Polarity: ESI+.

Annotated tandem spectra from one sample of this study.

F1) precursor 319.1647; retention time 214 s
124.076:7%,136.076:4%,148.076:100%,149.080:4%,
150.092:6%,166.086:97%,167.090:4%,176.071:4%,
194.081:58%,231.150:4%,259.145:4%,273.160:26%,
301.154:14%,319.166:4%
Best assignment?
Ion formula C17H23N2O4+; adduct and structure open.
Fragment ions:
  124.076 C7H10NO+
  136.076 C8H10NO+
  148.076 C9H10NO+
  150.092 C9H12NO+
  166.086 C9H12NO2+
  176.071 C10H10NO2+
  194.081 C10H12NO3+
  231.150 C14H19N2O+
  273.160 C16H21N2O2+
  301.154 C17H21N2O3+
  319.166 precursor

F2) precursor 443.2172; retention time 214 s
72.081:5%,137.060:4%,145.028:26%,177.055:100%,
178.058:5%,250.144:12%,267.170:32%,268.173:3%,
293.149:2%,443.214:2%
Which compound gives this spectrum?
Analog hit: Diferuloyl putrescine | COc1cc(C=CC(=O)NCCCCNC(=O)C=Cc2ccc(O)c(OC)c2)ccc1O | [M+H]+ | delta +2.0157 | +H2. So [M+H]+ of C24H30N2O6. Suggests two more hydrogens (a reduced form). The scaffold is a hypothesis.
Fragment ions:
  145.028 C9H5O2+
  177.055 C10H9O3+
  250.144 C14H20NO3+
  267.170 C14H23N2O3+
  293.149 C15H21N2O4+
  443.214 precursor

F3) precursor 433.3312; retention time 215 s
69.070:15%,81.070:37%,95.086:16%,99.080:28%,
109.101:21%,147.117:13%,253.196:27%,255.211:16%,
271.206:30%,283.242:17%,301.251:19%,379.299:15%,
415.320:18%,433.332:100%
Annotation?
Precursor ion composition C27H45O4+; no structure assigned.
Fragment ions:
  69.070 C5H9+
  81.070 C6H9+
  95.086 C7H11+
  99.080 C6H11O+
  109.101 C8H13+
  147.117 C11H15+
  255.211 C19H27+
  271.206 C19H27O+
  283.242 C21H31+
  301.251 C21H33O+
  379.299 C27H39O+
  415.320 C27H43O3+
  433.332 precursor

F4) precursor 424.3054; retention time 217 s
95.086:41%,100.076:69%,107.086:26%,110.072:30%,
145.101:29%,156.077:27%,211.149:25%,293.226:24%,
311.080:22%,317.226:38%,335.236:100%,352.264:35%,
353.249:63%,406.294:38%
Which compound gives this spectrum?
Ion formula C24H42NO5+; adduct and structure open. Class: Steroids and steroid derivatives.
Fragment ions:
  95.086 C7H11+
  100.076 C5H10NO+
  107.086 C8H11+
  145.101 C11H13+
  211.149 C16H19+
  293.226 C22H29+
  335.236 C24H31O+
  352.264 C24H34NO+
  353.249 C24H33O2+
  406.294 C24H40NO4+
Chance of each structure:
  7-Ketodeoxycholic acid, CC(CCC(=O)O)C1CCC2C3C(=O)CC4CC(O)CCC4(C)C3CC(O)C12C as [M+NH4]+ 7%
  CC(CCC(N)=O)C1CCC2C3C(O)C(O)C4CC(O)CCC4(C)C3CC(O)C12C as [M+H]+ (in silico) 6%
  CC(CCC(=O)O)C1CCC2C3C(CC(O)C12C)C1(C)CCC(O)CC1CC3(N)O as [M+H]+ 4%
  something else 83%

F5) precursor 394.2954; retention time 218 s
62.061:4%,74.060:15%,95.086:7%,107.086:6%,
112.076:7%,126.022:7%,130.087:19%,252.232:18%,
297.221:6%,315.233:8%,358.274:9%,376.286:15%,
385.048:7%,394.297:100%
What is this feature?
Ion formula C23H40NO4+; adduct and structure open.
Fragment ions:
  62.061 C2H8NO+
  74.060 C3H8NO+
  95.086 C7H11+
  107.086 C8H11+
  112.076 C6H10NO+
  130.087 C6H12NO2+
  252.232 C16H30NO+
  297.221 C21H29O+
  315.233 C21H31O2+
  358.274 C23H36NO2+
  376.286 C23H38NO3+
  394.297 precursor

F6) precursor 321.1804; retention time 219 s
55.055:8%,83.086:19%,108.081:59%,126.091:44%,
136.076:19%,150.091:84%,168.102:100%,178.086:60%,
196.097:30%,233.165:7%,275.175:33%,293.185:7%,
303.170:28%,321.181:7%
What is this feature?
Ion C17H25N2O4+, likely [M+H]+ of C17H24N2O4; structure open.
Fragment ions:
  55.055 C4H7+
  83.086 C6H11+
  108.081 C7H10N+
  126.091 C7H12NO+
  136.076 C8H10NO+
  150.091 C9H12NO+
  168.102 C9H14NO2+
  178.086 C10H12NO2+
  196.097 C10H14NO3+
  233.165 C14H21N2O+
  275.175 C16H23N2O2+
  293.185 C16H25N2O3+
  303.170 C17H23N2O3+
  321.181 precursor

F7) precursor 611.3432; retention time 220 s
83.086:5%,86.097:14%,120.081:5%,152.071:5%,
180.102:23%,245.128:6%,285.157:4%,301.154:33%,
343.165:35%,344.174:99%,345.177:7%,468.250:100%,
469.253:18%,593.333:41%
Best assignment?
Ion C33H47N4O7+, likely [M+H]+ of C33H46N4O7; structure open. Class: Tetrapyrroles and derivatives.
Fragment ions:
  83.086 C6H11+
  86.097 C5H12N+
  120.081 C8H10N+
  152.071 C8H10NO2+
  180.102 C10H14NO2+
  245.128 C14H17N2O2+
  301.154 C17H21N2O3+
  343.165 C19H23N2O4+
  344.174 C19H24N2O4+•
  468.250 C26H34N3O5+
  593.333 C33H45N4O6+

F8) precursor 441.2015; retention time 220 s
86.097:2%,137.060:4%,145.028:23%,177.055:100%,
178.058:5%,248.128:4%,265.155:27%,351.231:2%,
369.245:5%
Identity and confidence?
Tentative: Diferuloyl putrescine (C24H28N2O6, [M+H]+), COc1cc(C=CC(=O)NCCCCNC(=O)C=Cc2ccc(O)c(OC)c2)ccc1O, or a close isomer.
Fragment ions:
  145.028 C9H5O2+
  177.055 C10H9O3+
  248.128 C14H18NO3+
  265.155 C14H21N2O3+

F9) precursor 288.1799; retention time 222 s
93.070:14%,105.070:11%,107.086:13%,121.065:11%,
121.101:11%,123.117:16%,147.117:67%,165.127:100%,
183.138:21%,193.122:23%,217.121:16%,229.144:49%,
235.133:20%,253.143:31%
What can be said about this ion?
Ion C14H26NO5+, likely [M+NH4]+ of C14H22O5; structure open.
Fragment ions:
  93.070 C7H9+
  105.070 C8H9+
  107.086 C8H11+
  121.065 C8H9O+
  121.101 C9H13+
  123.117 C9H15+
  147.117 C11H15+
  165.127 C11H17O+
  183.138 C11H19O2+
  193.122 C12H17O2+
  217.121 C14H17O2+
  229.144 C12H21O4+
  235.133 C14H19O3+
  253.143 C14H21O4+

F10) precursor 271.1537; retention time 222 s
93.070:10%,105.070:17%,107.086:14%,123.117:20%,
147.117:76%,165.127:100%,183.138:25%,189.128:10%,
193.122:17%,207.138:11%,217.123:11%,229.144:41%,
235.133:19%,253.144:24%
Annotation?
Ion formula C14H23O5+; adduct and structure open.
Fragment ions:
  93.070 C7H9+
  105.070 C8H9+
  107.086 C8H11+
  123.117 C9H15+
  147.117 C11H15+
  165.127 C11H17O+
  183.138 C11H19O2+
  189.128 C13H17O+
  193.122 C12H17O2+
  207.138 C13H19O2+
  217.123 C14H17O2+
  229.144 C12H21O4+
  235.133 C14H19O3+
  253.144 C14H21O4+

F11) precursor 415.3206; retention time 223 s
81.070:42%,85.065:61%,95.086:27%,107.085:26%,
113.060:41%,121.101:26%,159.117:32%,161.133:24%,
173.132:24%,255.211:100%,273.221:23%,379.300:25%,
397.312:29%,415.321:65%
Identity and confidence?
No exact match. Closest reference: Tigogenin, CC1CCC2(OC1)OC1CC3C4CCC5CC(O)CCC5(C)C4CCC3(C)C1C2C ([M+H-H2O]+ 399.3258), shifted by +15.9949 (+O). That gives C27H43O3+. The link is tentative.
Fragment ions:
  81.070 C6H9+
  85.065 C5H9O+
  95.086 C7H11+
  107.085 C8H11+
  113.060 C6H9O2+
  121.101 C9H13+
  159.117 C12H15+
  161.133 C12H17+
  173.132 C13H17+
  255.211 C19H27+
  397.312 C27H41O2+
  415.321 precursor

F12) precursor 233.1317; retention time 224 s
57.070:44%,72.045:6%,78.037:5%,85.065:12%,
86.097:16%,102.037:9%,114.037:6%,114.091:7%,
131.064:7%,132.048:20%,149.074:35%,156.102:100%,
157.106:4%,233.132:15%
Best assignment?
Ion formula C10H21N2O2S+; adduct and structure open. Class: Carboxylic acids and derivatives.
Fragment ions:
  57.070 C4H9+
  72.045 C3H6NO+
  78.037 C2H8NS+
  85.065 C5H9O+
  86.097 C5H12N+
  102.037 C4H8NS+
  114.037 C5H8NS+
  114.091 C6H12NO+
  131.064 C5H11N2S+
  132.048 C5H10NOS+
  149.074 C5H13N2OS+
  156.102 C8H14NO2+
  233.132 precursor

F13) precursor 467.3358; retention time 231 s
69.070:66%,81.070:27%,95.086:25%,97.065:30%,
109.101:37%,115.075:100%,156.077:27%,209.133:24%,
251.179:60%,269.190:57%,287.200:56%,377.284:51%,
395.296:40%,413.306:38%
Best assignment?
Ion C27H47O6+, likely [M+H]+ of C27H46O6; structure open. Class: Steroids and steroid derivatives.
Fragment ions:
  69.070 C5H9+
  81.070 C6H9+
  95.086 C7H11+
  97.065 C6H9O+
  109.101 C8H13+
  115.075 C6H11O2+
  209.133 C16H17+
  251.179 C19H23+
  377.284 C27H37O+
  395.296 C27H39O2+
  413.306 C27H41O3+
Chance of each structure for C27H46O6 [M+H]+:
  CC(C(O)CCC(C)(O)CO)C1C(O)CC2C3CC=C4CC(O)CCC4(C)C3C(O)CC21C (in silico) 10%
  CC(C)(O)CCC(O)C(C)(O)C1CCC2=C3CC(O)C4CC(O)C(O)CC4(C)C3CCC21C 7%
  something else 83%

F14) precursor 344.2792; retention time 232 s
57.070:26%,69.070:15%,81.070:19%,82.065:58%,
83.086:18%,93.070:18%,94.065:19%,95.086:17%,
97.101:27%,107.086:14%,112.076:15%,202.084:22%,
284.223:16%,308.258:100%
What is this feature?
Ion formula C19H38NO4+; adduct and structure open.
Fragment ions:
  57.070 C4H9+
  69.070 C5H9+
  81.070 C6H9+
  82.065 C5H8N+
  83.086 C6H11+
  93.070 C7H9+
  94.065 C6H8N+
  95.086 C7H11+
  97.101 C7H13+
  107.086 C8H11+
  112.076 C6H10NO+
  284.223 C16H30NO3+
  308.258 C19H34NO2+

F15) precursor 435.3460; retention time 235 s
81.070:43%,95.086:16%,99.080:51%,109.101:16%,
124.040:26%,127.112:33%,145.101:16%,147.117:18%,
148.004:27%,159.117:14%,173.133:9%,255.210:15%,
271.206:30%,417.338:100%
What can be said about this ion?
Ion formula C27H47O4+; adduct and structure open. Class: Steroids and steroid derivatives.
Fragment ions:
  81.070 C6H9+
  95.086 C7H11+
  99.080 C6H11O+
  109.101 C8H13+
  127.112 C8H15O+
  145.101 C11H13+
  147.117 C11H15+
  159.117 C12H15+
  173.133 C13H17+
  417.338 C27H45O3+

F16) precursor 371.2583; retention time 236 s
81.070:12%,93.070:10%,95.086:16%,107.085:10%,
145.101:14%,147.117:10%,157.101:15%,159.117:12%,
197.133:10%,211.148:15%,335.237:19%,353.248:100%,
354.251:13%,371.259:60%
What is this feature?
Ion formula C24H35O3+; adduct and structure open. Class: Steroids and steroid derivatives.
Fragment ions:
  81.070 C6H9+
  93.070 C7H9+
  95.086 C7H11+
  107.085 C8H11+
  145.101 C11H13+
  147.117 C11H15+
  157.101 C12H13+
  159.117 C12H15+
  197.133 C15H17+
  211.148 C16H19+
  335.237 C24H31O+
  353.248 C24H33O2+
  371.259 precursor

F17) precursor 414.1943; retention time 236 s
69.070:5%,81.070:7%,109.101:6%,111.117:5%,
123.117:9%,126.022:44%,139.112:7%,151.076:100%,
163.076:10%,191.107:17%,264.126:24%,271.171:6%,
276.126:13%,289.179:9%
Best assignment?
Ion C20H32NO6S+, likely [M+H]+ of C20H31NO6S; structure open. Class: Benzopyrans.
Fragment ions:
  69.070 C5H9+
  81.070 C6H9+
  109.101 C8H13+
  111.117 C8H15+
  123.117 C9H15+
  126.022 C2H8NO3S+
  139.112 C9H15O+
  151.076 C9H11O2+
  163.076 C10H11O2+
  191.107 C12H15O2+
  264.126 C11H22NO4S+
  271.171 C18H23O2+
  276.126 C12H22NO4S+
  289.179 C18H25O3+
Chance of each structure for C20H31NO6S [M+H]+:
  Cc1c(O)cc2c(c1C)OC(C)(CCCC(C)C(=O)NCCS(=O)(=O)O)CC2 (in silico) 21%
  something else 79%

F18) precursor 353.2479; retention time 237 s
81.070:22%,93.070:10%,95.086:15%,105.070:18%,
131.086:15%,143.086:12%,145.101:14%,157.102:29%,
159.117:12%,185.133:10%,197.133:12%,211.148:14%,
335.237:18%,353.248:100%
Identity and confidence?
Ion formula C24H33O2+; adduct and structure open. Class: Steroids and steroid derivatives. Co-elutes with F16, which gives this ion as a fragment: possibly formed in the source.
Fragment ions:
  81.070 C6H9+
  93.070 C7H9+
  95.086 C7H11+
  105.070 C8H9+
  131.086 C10H11+
  143.086 C11H11+
  145.101 C11H13+
  157.102 C12H13+
  159.117 C12H15+
  185.133 C14H17+
  197.133 C15H17+
  211.148 C16H19+
  335.237 C24H31O+
  353.248 precursor

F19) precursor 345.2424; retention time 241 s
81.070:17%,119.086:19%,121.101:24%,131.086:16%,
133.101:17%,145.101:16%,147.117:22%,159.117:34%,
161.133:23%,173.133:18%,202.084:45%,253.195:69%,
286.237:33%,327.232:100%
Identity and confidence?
Ion formula C22H33O3+; adduct and structure open.
Fragment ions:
  81.070 C6H9+
  119.086 C9H11+
  121.101 C9H13+
  131.086 C10H11+
  133.101 C10H13+
  145.101 C11H13+
  147.117 C11H15+
  159.117 C12H15+
  161.133 C12H17+
  173.133 C13H17+
  253.195 C19H25+
  327.232 C22H31O2+
Chance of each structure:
  Dinorhyocholic acid, CC(C(=O)O)C1CCC2C3C(O)C(O)C4CC(O)CCC4(C)C3CCC12C as [M+H-2H2O]+ 17%
  CC1C(=O)OC2CC3C4CCC5CC6OC6CC5(C)C4CCC3(C)C21 as [M+H]+ 9%
  CC1C(=O)OC2CC3C4CCC5CC(O)C(O)CC5(C)C4CCC3(C)C21 as [M+H-H2O]+ 7%
  CC(C(=O)O)C1CCC2C3CC(=O)C45CC4CCC5(C)C3CCC12C as [M+H]+ 4%
  CC1C(=O)OC2CC3C4CCC5CC(=O)CCC5(C)C4CCC3(C)C21 as [M+H]+ 4%
  something else 59%

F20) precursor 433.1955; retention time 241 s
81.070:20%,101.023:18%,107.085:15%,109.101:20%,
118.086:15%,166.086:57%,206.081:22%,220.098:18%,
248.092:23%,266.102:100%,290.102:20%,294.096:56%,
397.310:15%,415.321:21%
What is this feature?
Ion formula C22H29N2O7+; adduct and structure open.
Fragment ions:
  81.070 C6H9+
  101.023 C4H5O3+
  107.085 C8H11+
  109.101 C8H13+
  118.086 C5H12NO2+
  166.086 C9H12NO2+
  206.081 C11H12NO3+
  220.098 C12H14NO3+
  248.092 C13H14NO4+
  266.102 C13H16NO5+
  290.102 C15H16NO5+
  294.096 C14H16NO6+

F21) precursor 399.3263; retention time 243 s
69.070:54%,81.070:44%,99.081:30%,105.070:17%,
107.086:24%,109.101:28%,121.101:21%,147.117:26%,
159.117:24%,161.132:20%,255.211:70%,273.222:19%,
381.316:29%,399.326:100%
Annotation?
The ion is best explained as C27H43O2+.
Fragment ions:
  69.070 C5H9+
  81.070 C6H9+
  99.081 C6H11O+
  105.070 C8H9+
  107.086 C8H11+
  109.101 C8H13+
  121.101 C9H13+
  147.117 C11H15+
  159.117 C12H15+
  161.132 C12H17+
  255.211 C19H27+
  273.222 C19H29O+
  381.316 C27H41O+
  399.326 precursor

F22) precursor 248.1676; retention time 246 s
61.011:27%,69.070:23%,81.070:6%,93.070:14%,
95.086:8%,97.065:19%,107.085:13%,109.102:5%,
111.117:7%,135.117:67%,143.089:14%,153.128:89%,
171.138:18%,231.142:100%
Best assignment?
Ion formula C12H26NO2S+; adduct and structure open.
Fragment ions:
  61.011 C2H5S+
  69.070 C5H9+
  81.070 C6H9+
  93.070 C7H9+
  95.086 C7H11+
  97.065 C6H9O+
  107.085 C8H11+
  109.102 C8H13+
  111.117 C8H15+
  135.117 C10H15+
  143.089 C8H15S+
  153.128 C10H17O+
  171.138 C10H19O2+
  231.142 C12H23O2S+

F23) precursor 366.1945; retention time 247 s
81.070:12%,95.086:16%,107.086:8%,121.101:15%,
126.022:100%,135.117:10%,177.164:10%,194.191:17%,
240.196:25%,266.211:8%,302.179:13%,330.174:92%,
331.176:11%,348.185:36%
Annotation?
Ion C16H32NO6S+, likely [M+H]+ of C16H31NO6S; structure open. Class: Fatty Acyls.
Fragment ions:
  81.070 C6H9+
  95.086 C7H11+
  107.086 C8H11+
  121.101 C9H13+
  126.022 C2H8NO3S+
  135.117 C10H15+
  177.164 C13H21+
  194.191 C13H24N+
  240.196 C14H26NO2+
  266.211 C16H28NO2+
  302.179 C15H28NO3S+
  330.174 C16H28NO4S+
  348.185 C16H30NO5S+
Chance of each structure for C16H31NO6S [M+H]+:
  O=C(O)CCCCCCCCCCCCC(=O)NCCS(=O)(=O)O (in silico) 18%
  something else 82%

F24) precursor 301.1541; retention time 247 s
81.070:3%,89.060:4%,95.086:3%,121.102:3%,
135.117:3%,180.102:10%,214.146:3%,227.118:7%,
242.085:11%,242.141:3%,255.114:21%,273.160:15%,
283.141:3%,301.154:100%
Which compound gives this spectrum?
Ion formula C17H21N2O3+; adduct and structure open. Another ion of the same compound would help confirm this.
Fragment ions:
  81.070 C6H9+
  95.086 C7H11+
  121.102 C9H13+
  135.117 C10H15+
  180.102 C10H14NO2+
  214.146 C14H18N2+•
  227.118 C14H15N2O+
  242.141 C15H18N2O+•
  255.114 C15H15N2O2+
  273.160 C16H21N2O2+
  301.154 precursor

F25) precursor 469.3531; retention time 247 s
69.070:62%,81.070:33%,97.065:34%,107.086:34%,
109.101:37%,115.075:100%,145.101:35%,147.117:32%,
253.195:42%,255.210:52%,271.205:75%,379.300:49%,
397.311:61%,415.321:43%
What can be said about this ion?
Ion C27H49O6+, likely [M+H]+ of C27H48O6; structure open. Class: Steroids and steroid derivatives.
Fragment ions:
  69.070 C5H9+
  81.070 C6H9+
  97.065 C6H9O+
  107.086 C8H11+
  109.101 C8H13+
  115.075 C6H11O2+
  145.101 C11H13+
  147.117 C11H15+
  253.195 C19H25+
  255.210 C19H27+
  379.300 C27H39O+
  397.311 C27H41O2+
  415.321 C27H43O3+

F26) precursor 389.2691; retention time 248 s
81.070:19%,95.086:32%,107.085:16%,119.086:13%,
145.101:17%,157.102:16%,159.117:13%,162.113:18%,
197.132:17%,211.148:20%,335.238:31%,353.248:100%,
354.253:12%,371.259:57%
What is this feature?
Ion formula C24H37O4+; adduct and structure open. Class: Steroids and steroid derivatives.
Fragment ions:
  81.070 C6H9+
  95.086 C7H11+
  107.085 C8H11+
  119.086 C9H11+
  145.101 C11H13+
  157.102 C12H13+
  159.117 C12H15+
  197.132 C15H17+
  211.148 C16H19+
  335.238 C24H31O+
  353.248 C24H33O2+
  371.259 C24H35O3+

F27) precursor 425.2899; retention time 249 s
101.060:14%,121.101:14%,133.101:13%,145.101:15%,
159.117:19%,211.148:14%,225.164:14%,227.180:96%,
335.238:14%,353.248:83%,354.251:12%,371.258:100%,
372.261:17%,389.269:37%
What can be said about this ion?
Ion C24H41O6+, likely [M+H]+ of C24H40O6; structure open. Class: Steroids and steroid derivatives.
Fragment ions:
  101.060 C5H9O2+
  121.101 C9H13+
  133.101 C10H13+
  145.101 C11H13+
  159.117 C12H15+
  211.148 C16H19+
  225.164 C17H21+
  227.180 C17H23+
  335.238 C24H31O+
  353.248 C24H33O2+
  371.258 C24H35O3+
  389.269 C24H37O4+
Chance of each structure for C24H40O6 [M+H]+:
  CC(CCC(=O)O)C1CCC2C3C(O)C(O)C4CC(O)CCC4(C)C3CC(O)C12C 17%
  CC(CCC(=O)O)C1(O)CCC2C3C(O)CC4CC(O)CCC4(C)C3CC(O)C21C 12%
  CC(CCC(=O)O)C1C(O)CC2C3C(O)CC4CC(O)CCC4(C)C3CC(O)C21C 8%
  1beta-Hydroxycholic acid, CC(CCC(=O)O)C1CCC2C3C(O)CC4CC(O)CC(O)C4(C)C3CC(O)C12C 8%
  something else 55%

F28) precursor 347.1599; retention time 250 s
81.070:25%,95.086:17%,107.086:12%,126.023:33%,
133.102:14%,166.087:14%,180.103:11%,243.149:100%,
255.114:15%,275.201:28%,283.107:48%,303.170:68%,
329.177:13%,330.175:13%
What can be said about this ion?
Ion C18H23N2O5+, likely [M+H]+ of C18H22N2O5; structure open.
Fragment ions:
  81.070 C6H9+
  95.086 C7H11+
  107.086 C8H11+
  133.102 C10H13+
  166.087 C9H12NO2+
  180.103 C10H14NO2+
  243.149 C15H19N2O+
  303.170 C17H23N2O3+

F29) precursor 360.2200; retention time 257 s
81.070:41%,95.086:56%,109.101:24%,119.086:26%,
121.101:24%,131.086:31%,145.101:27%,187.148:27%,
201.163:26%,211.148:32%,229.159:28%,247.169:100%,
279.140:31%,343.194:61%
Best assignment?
Best ion formula, uncertain: C18H34NO4S+.
Fragment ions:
  81.070 C6H9+
  95.086 C7H11+
  109.101 C8H13+
  119.086 C9H11+
  121.101 C9H13+
  131.086 C10H11+
  145.101 C11H13+
  187.148 C14H19+
  201.163 C15H21+
  211.148 C16H19+
  229.159 C16H21O+
  247.169 C16H23O2+
  279.140 C16H23O2S+
  343.194 C18H31O4S+

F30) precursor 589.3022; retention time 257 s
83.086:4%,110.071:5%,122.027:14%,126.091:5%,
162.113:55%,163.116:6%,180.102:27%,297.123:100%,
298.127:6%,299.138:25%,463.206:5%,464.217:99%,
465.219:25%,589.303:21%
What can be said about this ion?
Ion C33H41N4O6+, likely [M+H]+ of C33H40N4O6; structure open. Class: Tetrapyrroles and derivatives.
Fragment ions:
  83.086 C6H11+
  110.071 C5H8N3+
  126.091 C7H12NO+
  162.113 C7H16NO3+
  180.102 C10H14NO2+
  297.123 C17H17N2O3+
  299.138 C17H19N2O3+
  464.217 C26H30N3O5+
  589.303 precursor
Chance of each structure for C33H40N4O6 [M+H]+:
  CCC1=C(C)C(C=c2[nH]c(=Cc3[nH]c(CC4NC(=O)C(C)=C4CC)c(C)c3CCC(=O)O)c(CCC(=O)O)c2C)=NC1=O 30%
  something else 70%
